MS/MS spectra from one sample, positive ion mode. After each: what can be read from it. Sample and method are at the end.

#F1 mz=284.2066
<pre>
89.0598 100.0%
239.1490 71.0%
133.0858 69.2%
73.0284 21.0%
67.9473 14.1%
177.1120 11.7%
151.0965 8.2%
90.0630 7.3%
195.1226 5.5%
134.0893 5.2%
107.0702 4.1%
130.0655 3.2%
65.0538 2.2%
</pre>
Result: C12H30NO6+; most likely C12H26O6 as [M+NH4]+. No structure assigned. Likely class: Organooxygen compounds. Retention 12 s.
Assigned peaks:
73.0284 C3H5O2+
89.0598 C4H9O2+
107.0702 C4H11O3+
133.0858 C6H13O3+
151.0965 C6H15O4+
195.1226 C8H19O5+
239.1490 C10H23O6+
Chance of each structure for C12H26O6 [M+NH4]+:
3,6,9,12,15-Pentaoxaheptadecan-1-ol, CCOCCOCCOCCOCCOCCO (0.33)
other (0.67)

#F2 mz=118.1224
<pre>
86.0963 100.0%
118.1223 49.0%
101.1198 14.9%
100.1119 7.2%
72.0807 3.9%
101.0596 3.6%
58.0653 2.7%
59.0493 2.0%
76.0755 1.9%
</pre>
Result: The ion is C6H16NO+. Retention 17 s.
Assigned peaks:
86.0963 C5H12N+
100.1119 C6H14N+
118.1223 C6H16NO+ (precursor)
Chance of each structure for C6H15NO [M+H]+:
N,N-diethylethanamine oxide, CC[N+]([O-])(CC)CC (0.11)
other (0.89)

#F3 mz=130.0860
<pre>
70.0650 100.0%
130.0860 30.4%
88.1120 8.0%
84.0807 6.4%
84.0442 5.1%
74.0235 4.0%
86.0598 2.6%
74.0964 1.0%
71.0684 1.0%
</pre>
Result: C6H12NO2+; most likely C6H11NO2 as [M+H]+. No structure assigned. Retention 19 s.
Assigned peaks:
70.0650 C4H8N+
84.0442 C4H6NO+
84.0807 C5H10N+
130.0860 C6H12NO2+ (precursor)

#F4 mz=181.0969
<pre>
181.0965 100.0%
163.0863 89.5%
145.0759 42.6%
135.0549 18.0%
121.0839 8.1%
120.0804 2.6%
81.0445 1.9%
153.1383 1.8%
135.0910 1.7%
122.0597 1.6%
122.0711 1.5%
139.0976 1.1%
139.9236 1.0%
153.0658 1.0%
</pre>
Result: The ion is C9H13N2O2+. Retention 19 s.
Assigned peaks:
135.0549 C7H7N2O+
145.0759 C9H9N2+
163.0863 C9H11N2O+
181.0965 C9H13N2O2+ (precursor)

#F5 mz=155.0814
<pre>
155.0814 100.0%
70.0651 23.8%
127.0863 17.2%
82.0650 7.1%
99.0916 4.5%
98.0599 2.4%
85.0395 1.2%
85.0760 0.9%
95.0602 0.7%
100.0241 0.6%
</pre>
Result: The ion is C7H11N2O2+. Likely class: Carboxylic acids and derivatives. Retention 20 s.
Assigned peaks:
70.0651 C4H8N+
82.0650 C5H8N+
85.0395 C3H5N2O+
98.0599 C5H8NO+
99.0916 C5H11N2+
127.0863 C6H11N2O+
155.0814 C7H11N2O2+ (precursor)

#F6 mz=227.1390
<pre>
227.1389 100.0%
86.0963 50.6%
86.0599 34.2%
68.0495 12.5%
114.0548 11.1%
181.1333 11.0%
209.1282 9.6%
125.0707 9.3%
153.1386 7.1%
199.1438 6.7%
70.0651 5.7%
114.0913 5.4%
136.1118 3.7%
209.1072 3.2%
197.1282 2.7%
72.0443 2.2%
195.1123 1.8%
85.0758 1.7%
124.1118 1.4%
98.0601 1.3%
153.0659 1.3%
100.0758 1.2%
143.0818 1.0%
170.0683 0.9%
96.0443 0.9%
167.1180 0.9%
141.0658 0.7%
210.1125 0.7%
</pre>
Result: C11H19N2O3+; most likely C11H18N2O3 as [M+H]+. No structure assigned. Likely class: Carboxylic acids and derivatives. Retention 20 s.
Assigned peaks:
68.0495 C4H6N+
70.0651 C4H8N+
72.0443 C3H6NO+
86.0599 C4H8NO+
86.0963 C5H12N+
114.0548 C5H8NO2+
114.0913 C6H12NO+
125.0707 C6H9N2O+
136.1118 C9H14N+
153.1386 C9H17N2+
181.1333 C10H17N2O+
197.1282 C10H17N2O2+
199.1438 C10H19N2O2+
209.1282 C11H17N2O2+
227.1389 C11H19N2O3+ (precursor)
Chance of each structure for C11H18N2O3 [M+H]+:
CC(C)CC1NC(=O)C2C(O)CCN2C1=O (0.27)
cyclo(L-Leu-L-4-Hyp), CC(C)CC1NC(=O)C2CC(O)CN2C1=O (0.12)
cyclo(2-Hydroxy-Pro-Leu), CC(C)CC1NC(=O)C2(O)CCCN2C1=O (0.09)
CCC(C)C1NC(=O)C2C(O)CCN2C1=O (0.06)
CC(C)CC1N=C(O)C2CCC(O)N2C1=O (0.06)
other (0.40)

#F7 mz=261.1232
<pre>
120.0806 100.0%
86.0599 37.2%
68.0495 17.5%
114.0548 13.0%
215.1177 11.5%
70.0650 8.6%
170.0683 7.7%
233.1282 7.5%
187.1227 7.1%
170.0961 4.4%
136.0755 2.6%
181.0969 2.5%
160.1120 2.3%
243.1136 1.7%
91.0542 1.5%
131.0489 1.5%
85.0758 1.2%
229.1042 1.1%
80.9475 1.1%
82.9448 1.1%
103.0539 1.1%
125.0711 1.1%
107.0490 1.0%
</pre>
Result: Tentative: cyclo(Phe-4-Hyp) (C14H16N2O3, [M+H]+), O=C1NC(Cc2ccccc2)C(=O)N2CC(O)CC12, or a close isomer. Ambiguous: cyclo(-L-Phe-D-6-Hyp) (O=C1C(Cc2ccccc2)NC(=O)C2(O)CCCN12) fits too. Belongs to Organic acids and derivatives > Carboxylic acids and derivatives. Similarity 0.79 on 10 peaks. Retention 20 s.
Assigned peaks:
68.0495 C4H6N+
70.0650 C4H8N+
86.0599 C4H8NO+
91.0542 C7H7+
103.0539 C8H7+
114.0548 C5H8NO2+
120.0806 C8H10N+
131.0489 C9H7O+
160.1120 C11H14N+
187.1227 C12H15N2+
215.1177 C13H15N2O+

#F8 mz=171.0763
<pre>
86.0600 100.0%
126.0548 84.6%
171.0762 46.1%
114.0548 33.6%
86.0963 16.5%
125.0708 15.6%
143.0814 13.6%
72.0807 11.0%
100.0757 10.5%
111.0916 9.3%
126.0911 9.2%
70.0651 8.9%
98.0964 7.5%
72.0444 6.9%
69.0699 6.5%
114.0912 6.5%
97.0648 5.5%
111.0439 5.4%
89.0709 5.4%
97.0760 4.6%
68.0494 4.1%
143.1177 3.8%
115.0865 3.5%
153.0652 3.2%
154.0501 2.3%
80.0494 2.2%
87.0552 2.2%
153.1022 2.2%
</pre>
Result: The ion is C7H11N2O3+. Retention 21 s.
Assigned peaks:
68.0494 C4H6N+
69.0699 C5H9+
70.0651 C4H8N+
72.0444 C3H6NO+
72.0807 C4H10N+
86.0600 C4H8NO+
89.0709 C3H9N2O+
97.0648 C6H9O+
97.0760 C5H9N2+
100.0757 C5H10NO+
111.0439 C6H7O2+
114.0548 C5H8NO2+
125.0708 C6H9N2O+
126.0548 C6H8NO2+
143.0814 C6H11N2O2+
171.0762 C7H11N2O3+ (precursor)

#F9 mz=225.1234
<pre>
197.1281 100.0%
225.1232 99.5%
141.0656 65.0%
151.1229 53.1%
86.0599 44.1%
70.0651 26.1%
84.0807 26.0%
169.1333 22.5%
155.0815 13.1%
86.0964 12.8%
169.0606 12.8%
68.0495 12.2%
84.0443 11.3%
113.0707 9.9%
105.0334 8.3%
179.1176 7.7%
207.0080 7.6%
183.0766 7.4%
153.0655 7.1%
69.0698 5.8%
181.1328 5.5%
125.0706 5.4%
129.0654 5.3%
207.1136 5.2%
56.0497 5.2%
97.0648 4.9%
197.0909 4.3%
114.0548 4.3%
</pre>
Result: The ion is C11H17N2O3+. Likely class: Carboxylic acids and derivatives. Retention 22 s.
Assigned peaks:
56.0497 C3H6N+
68.0495 C4H6N+
69.0698 C5H9+
70.0651 C4H8N+
84.0443 C4H6NO+
84.0807 C5H10N+
86.0599 C4H8NO+
86.0964 C5H12N+
97.0648 C6H9O+
105.0334 C7H5O+
113.0707 C5H9N2O+
114.0548 C5H8NO2+
125.0706 C6H9N2O+
129.0654 C5H9N2O2+
141.0656 C6H9N2O2+
151.1229 C9H15N2+
153.0655 C7H9N2O2+
155.0815 C7H11N2O2+
169.0606 C7H9N2O3+
169.1333 C9H17N2O+
179.1176 C10H15N2O+
181.1328 C10H17N2O+
183.0766 C8H11N2O3+
197.1281 C10H17N2O2+
207.1136 C11H15N2O2+
225.1232 C11H17N2O3+ (precursor)

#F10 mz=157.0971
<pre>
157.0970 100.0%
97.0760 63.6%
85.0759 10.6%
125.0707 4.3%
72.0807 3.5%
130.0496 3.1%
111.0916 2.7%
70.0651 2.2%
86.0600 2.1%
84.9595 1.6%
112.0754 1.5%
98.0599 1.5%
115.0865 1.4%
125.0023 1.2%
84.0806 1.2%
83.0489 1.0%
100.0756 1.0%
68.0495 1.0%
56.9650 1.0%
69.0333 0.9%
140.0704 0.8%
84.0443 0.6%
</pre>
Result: C7H13N2O2+; most likely C7H12N2O2 as [M+H]+. No structure assigned. Retention 23 s.
Assigned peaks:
72.0807 C4H10N+
85.0759 C4H9N2+
97.0760 C5H9N2+
111.0916 C6H11N2+
125.0707 C6H9N2O+
157.0970 C7H13N2O2+ (precursor)
Chance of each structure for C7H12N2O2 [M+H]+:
N-(3-cyanopropyl)-2-methoxyacetamide, COCC(=O)NCCCC#N (0.14)
other (0.86)

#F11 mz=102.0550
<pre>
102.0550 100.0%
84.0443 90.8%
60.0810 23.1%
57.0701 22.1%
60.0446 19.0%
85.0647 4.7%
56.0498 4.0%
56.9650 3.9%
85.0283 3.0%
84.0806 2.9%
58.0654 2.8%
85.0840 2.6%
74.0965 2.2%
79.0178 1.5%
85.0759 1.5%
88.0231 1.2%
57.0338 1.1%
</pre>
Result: The ion is C4H8NO2+. Retention 24 s.
Assigned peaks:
56.0498 C3H6N+
60.0446 C2H6NO+
84.0443 C4H6NO+
102.0550 C4H8NO2+ (precursor)
Chance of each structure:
.gamma.-Amino-.beta.-hydroxybutyric acid, NCC(O)CC(=O)O as [M+H-H2O]+ (0.30)
O=C1CC(O)CN1 as [M+H]+ (0.06)
other (0.64)

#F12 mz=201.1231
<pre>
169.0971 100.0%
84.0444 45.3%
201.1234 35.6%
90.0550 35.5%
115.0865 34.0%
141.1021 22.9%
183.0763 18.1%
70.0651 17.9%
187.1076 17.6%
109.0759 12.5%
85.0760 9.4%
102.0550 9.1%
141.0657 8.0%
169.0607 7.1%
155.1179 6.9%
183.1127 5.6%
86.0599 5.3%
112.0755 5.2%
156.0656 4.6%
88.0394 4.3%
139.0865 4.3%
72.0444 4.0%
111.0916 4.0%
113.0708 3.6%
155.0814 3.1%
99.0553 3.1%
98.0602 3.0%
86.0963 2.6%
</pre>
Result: Best ion formula, uncertain: C9H17N2O3+. Retention 25 s.
Assigned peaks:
70.0651 C4H8N+
72.0444 C3H6NO+
84.0444 C4H6NO+
85.0760 C4H9N2+
86.0599 C4H8NO+
88.0394 C3H6NO2+
90.0550 C3H8NO2+
102.0550 C4H8NO2+
109.0759 C6H9N2+
112.0755 C6H10NO+
115.0865 C5H11N2O+
139.0865 C7H11N2O+
141.0657 C6H9N2O2+
141.1021 C7H13N2O+
155.1179 C8H15N2O+
156.0656 C7H10NO3+
169.0971 C8H13N2O2+
183.1127 C9H15N2O2+
187.1076 C8H15N2O3+
201.1234 C9H17N2O3+ (precursor)

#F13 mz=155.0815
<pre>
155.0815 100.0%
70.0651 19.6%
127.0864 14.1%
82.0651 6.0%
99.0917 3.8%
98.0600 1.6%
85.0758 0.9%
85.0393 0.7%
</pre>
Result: The ion is C7H11N2O2+. Likely class: Carboxylic acids and derivatives. Retention 25 s.
Assigned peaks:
70.0651 C4H8N+
82.0651 C5H8N+
85.0758 C4H9N2+
98.0600 C5H8NO+
99.0917 C5H11N2+
127.0864 C6H11N2O+
155.0815 C7H11N2O2+ (precursor)

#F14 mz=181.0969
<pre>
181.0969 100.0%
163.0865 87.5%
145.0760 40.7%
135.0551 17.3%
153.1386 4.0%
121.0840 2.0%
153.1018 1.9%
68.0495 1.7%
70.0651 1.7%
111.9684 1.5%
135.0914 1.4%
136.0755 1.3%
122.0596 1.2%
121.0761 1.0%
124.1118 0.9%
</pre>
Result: The ion is C9H13N2O2+. Retention 26 s.
Assigned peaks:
135.0551 C7H7N2O+
145.0760 C9H9N2+
163.0865 C9H11N2O+
181.0969 C9H13N2O2+ (precursor)

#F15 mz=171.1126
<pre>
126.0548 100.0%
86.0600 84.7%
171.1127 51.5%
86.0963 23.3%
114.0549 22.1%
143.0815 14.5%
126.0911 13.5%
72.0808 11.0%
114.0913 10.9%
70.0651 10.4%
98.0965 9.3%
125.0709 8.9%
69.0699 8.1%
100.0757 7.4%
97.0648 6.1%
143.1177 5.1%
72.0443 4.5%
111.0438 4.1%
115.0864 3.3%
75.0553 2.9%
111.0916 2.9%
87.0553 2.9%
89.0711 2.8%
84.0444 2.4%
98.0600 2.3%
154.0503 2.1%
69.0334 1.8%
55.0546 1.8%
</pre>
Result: The ion is C8H15N2O2+. Retention 26 s.
Assigned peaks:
69.0699 C5H9+
70.0651 C4H8N+
72.0443 C3H6NO+
72.0808 C4H10N+
86.0600 C4H8NO+
86.0963 C5H12N+
97.0648 C6H9O+
98.0965 C6H12N+
100.0757 C5H10NO+
111.0438 C6H7O2+
114.0549 C5H8NO2+
114.0913 C6H12NO+
125.0709 C6H9N2O+
126.0548 C6H8NO2+
126.0911 C7H12NO+
143.0815 C6H11N2O2+
143.1177 C7H15N2O+
171.1127 C8H15N2O2+ (precursor)

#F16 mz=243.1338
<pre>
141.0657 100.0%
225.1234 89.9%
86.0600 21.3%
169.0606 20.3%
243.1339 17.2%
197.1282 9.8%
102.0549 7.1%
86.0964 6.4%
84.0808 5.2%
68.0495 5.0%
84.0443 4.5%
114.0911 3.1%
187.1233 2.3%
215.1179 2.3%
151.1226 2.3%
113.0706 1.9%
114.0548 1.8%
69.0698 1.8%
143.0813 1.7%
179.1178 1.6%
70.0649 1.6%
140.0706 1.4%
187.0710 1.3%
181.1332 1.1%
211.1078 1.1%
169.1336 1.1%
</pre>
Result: C11H19N2O4+; most likely C11H18N2O4 as [M+H]+. No structure assigned. Likely class: Carboxylic acids and derivatives. Retention 26 s.
Assigned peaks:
68.0495 C4H6N+
84.0443 C4H6NO+
84.0808 C5H10N+
86.0600 C4H8NO+
86.0964 C5H12N+
102.0549 C4H8NO2+
141.0657 C6H9N2O2+
169.0606 C7H9N2O3+
197.1282 C10H17N2O2+
225.1234 C11H17N2O3+
243.1339 C11H19N2O4+ (precursor)
Chance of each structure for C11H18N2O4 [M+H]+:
CC(C)CC1NC(=O)C2(O)CC(O)CN2C1=O (0.09)
CC(C)CC1NC(=O)C2(O)C(O)CCN2C1=O (in silico) (0.06)
Matsudipeptide B, CCC(C)C1NC(=O)C2(OO)CCCN2C1=O (0.05)
Actinozine A, CC(C)CC1NC(=O)C2(OO)CCCN2C1=O (0.03)
other (0.77)

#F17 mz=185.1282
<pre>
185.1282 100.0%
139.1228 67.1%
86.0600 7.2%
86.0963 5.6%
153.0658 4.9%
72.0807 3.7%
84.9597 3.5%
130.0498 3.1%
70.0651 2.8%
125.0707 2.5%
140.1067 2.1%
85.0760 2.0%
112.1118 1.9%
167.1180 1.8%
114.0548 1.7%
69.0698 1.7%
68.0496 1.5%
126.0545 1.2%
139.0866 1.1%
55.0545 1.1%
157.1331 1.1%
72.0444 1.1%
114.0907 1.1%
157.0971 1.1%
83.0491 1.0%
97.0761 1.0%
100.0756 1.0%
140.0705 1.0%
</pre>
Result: Best ion formula, uncertain: C9H17N2O2+. Retention 27 s.
Assigned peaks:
70.0651 C4H8N+
72.0807 C4H10N+
86.0600 C4H8NO+
86.0963 C5H12N+
139.1228 C8H15N2+
185.1282 C9H17N2O2+ (precursor)

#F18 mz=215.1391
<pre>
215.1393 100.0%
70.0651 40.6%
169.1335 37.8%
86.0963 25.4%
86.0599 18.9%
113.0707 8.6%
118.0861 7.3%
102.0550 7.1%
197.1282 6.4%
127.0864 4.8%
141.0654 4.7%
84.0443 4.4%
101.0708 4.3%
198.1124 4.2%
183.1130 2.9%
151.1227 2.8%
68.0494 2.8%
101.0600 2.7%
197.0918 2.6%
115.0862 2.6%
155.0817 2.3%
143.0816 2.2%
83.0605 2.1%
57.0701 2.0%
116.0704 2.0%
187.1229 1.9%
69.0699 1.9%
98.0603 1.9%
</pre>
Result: C10H19N2O3+; most likely C10H18N2O3 as [M+H]+. No structure assigned. Likely class: Carboxylic acids and derivatives. Retention 27 s.
Assigned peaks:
57.0701 C4H9+
68.0494 C4H6N+
69.0699 C5H9+
70.0651 C4H8N+
83.0605 C4H7N2+
84.0443 C4H6NO+
86.0599 C4H8NO+
86.0963 C5H12N+
98.0603 C5H8NO+
101.0600 C5H9O2+
101.0708 C4H9N2O+
102.0550 C4H8NO2+
113.0707 C5H9N2O+
115.0862 C5H11N2O+
116.0704 C5H10NO2+
118.0861 C5H12NO2+
127.0864 C6H11N2O+
141.0654 C6H9N2O2+
143.0816 C6H11N2O2+
151.1227 C9H15N2+
155.0817 C7H11N2O2+
169.1335 C9H17N2O+
183.1130 C9H15N2O2+
197.1282 C10H17N2O2+
198.1124 C10H16NO3+
215.1393 C10H19N2O3+ (precursor)

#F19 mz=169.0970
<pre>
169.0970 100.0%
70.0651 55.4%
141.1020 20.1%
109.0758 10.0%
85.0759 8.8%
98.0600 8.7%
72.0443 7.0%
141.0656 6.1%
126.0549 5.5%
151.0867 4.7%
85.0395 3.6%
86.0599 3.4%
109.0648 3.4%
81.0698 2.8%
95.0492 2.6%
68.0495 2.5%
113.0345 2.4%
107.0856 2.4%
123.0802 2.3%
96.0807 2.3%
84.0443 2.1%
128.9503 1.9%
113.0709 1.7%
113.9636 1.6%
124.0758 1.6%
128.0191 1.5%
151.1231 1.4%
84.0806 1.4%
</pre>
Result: The ion is C8H13N2O2+. Possibly formed in the source. Retention 27 s.
Assigned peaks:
68.0495 C4H6N+
70.0651 C4H8N+
72.0443 C3H6NO+
81.0698 C6H9+
85.0395 C3H5N2O+
85.0759 C4H9N2+
86.0599 C4H8NO+
95.0492 C6H7O+
96.0807 C6H10N+
98.0600 C5H8NO+
109.0648 C7H9O+
109.0758 C6H9N2+
113.0345 C4H5N2O2+
126.0549 C6H8NO2+
141.0656 C6H9N2O2+
141.1020 C7H13N2O+
151.0867 C8H11N2O+
169.0970 C8H13N2O2+ (precursor)

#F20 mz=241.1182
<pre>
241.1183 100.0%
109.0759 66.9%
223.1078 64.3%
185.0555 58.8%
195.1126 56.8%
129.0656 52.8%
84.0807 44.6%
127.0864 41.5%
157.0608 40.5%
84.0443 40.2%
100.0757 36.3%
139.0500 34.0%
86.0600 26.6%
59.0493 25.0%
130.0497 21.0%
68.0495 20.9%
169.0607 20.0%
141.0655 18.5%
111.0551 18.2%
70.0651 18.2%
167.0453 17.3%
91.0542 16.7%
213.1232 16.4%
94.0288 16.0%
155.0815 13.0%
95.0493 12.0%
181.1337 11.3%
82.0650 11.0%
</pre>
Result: The ion is C11H17N2O4+. Retention 29 s.
Assigned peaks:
59.0493 C3H7O+
68.0495 C4H6N+
70.0651 C4H8N+
82.0650 C5H8N+
84.0443 C4H6NO+
84.0807 C5H10N+
86.0600 C4H8NO+
91.0542 C7H7+
94.0288 C5H4NO+
95.0493 C6H7O+
100.0757 C5H10NO+
109.0759 C6H9N2+
111.0551 C5H7N2O+
127.0864 C6H11N2O+
129.0656 C5H9N2O2+
130.0497 C5H8NO3+
139.0500 C6H7N2O2+
141.0655 C6H9N2O2+
155.0815 C7H11N2O2+
157.0608 C6H9N2O3+
167.0453 C7H7N2O3+
169.0607 C7H9N2O3+
185.0555 C7H9N2O4+
195.1126 C10H15N2O2+
213.1232 C10H17N2O3+
223.1078 C11H15N2O3+
241.1183 C11H17N2O4+ (precursor)

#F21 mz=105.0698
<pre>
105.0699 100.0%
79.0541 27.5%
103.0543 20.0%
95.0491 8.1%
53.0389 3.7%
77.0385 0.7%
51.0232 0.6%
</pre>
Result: The ion is C8H9+. Possibly formed in the source. Retention 29 s.
Assigned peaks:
53.0389 C4H5+
79.0541 C6H7+
105.0699 C8H9+ (precursor)

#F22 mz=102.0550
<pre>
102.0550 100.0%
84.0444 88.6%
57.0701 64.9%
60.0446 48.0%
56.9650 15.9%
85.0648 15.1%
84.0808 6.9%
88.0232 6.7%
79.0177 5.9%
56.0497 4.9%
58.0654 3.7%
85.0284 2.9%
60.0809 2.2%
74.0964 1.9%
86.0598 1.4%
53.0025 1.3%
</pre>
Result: The ion is C4H8NO2+. Retention 30 s.
Assigned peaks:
56.0497 C3H6N+
58.0654 C3H8N+
60.0446 C2H6NO+
84.0444 C4H6NO+
102.0550 C4H8NO2+ (precursor)

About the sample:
Source given for the study: community of bacterial strains
Acquired on: Q Exactive Plus
Study design: Bacterial strains were isolated from the Neptune's Cup sponge Cliona patera, grown in marine broth and extracted with ethyl acetate. Extracts of quorum sensing inhibitory strains were profiled by LC-MS/MS molecular networking to compare their chemistry.
Method: Q Exactive Plus, C18, positive mode
Medium: marine broth
Setting: sponge outer cup
Material: bacterial culture ethyl acetate extract
Extract: ethyl acetate
Title: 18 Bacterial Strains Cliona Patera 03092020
